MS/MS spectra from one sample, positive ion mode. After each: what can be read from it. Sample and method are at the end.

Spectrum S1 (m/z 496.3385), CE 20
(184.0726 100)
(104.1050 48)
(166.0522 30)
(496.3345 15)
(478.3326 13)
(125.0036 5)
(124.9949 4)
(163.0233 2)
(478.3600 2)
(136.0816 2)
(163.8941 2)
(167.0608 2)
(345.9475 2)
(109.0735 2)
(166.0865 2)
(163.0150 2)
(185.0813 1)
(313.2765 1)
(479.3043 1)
LPC 16:0, C24H51NO7P, [M]+ (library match). Compound class: lysophosphatidylcholine. Observed at 1.9 min.
Peaks: 184.0726 C9H12O4+• | 478.3326 C24H49NO6P+ (loss of H2O)

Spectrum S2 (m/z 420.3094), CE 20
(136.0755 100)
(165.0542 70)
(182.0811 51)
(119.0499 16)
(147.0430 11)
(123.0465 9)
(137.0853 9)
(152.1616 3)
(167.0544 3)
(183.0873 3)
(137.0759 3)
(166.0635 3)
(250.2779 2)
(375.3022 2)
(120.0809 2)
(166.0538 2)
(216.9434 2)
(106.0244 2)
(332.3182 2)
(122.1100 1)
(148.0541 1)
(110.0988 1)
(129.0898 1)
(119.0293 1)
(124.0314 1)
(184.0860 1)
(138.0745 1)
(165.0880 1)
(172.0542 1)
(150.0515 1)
Level 2: Tyr-C16:0 | C25H41NO4 | [M+H]+ | CCCCCCCCCCCCCCCC(=O)NC(Cc1ccc(O)cc1)C(=O)O Branching and double-bond position are not determined by this spectrum. Belongs to Carboxylic acids and derivatives. Observed at 2.2 min.
Peaks: 119.0499 C8H7O+ | 136.0755 C8H10NO+ | 165.0542 C9H9O3+ | 182.0811 C9H12NO3+

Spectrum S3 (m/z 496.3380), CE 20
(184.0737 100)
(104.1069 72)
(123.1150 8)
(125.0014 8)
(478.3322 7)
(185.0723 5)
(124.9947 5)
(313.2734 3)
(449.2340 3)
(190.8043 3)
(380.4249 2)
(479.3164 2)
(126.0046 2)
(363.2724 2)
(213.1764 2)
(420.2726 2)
Fragments are those of a lysophosphatidylcholine. Mass fits LPC 16:0, C24H50NO7P, as [M+H]+. Observed at 1.9 min.
Peaks: 104.1069 C5H14NO+ | 184.0737 C5H15NO4P+ | 478.3322 C24H49NO6P+ (loss of H2O)

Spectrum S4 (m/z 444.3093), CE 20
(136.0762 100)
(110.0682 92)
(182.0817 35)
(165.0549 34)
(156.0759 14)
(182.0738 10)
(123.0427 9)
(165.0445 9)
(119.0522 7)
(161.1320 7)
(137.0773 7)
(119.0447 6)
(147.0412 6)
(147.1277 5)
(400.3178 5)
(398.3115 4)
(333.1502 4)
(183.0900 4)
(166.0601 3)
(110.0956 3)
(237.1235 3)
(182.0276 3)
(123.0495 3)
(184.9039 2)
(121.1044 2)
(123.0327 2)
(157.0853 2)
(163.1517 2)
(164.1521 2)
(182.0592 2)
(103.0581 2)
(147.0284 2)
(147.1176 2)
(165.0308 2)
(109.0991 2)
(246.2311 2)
[M+H]+ of FA 18:2 amide of tyrosine, C27H41NO4. Estimated probability 0.90. Observed at 2.0 min.
Peaks: 136.0762 C8H10NO+ | 161.1320 C12H17+ | 165.0549 C9H9O3+ | 182.0817 C9H12NO3+

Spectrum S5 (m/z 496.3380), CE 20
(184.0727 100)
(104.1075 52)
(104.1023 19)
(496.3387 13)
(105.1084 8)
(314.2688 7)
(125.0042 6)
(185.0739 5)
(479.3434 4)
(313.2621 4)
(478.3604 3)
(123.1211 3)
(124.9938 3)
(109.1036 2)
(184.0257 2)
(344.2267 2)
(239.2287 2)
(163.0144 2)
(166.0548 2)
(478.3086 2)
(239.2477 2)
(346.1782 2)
lysophosphatidylcholine; LPC 16:0; C24H50NO7P; [M+H]+. Observed at 1.9 min.
Peaks: 104.1075 C5H14NO+ | 184.0727 C5H15NO4P+ | 314.2688 C18H36NO3+ | 496.3387 C24H51NO7P+ precursor

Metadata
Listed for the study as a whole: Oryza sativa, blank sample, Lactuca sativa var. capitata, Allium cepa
Acquired on: Waters Xevo G2 Q-Tof
Sample metadata: growth med: soil (promix and vermiculite); tissue: leaf, stem; organism: Lagenaria siceraria
Data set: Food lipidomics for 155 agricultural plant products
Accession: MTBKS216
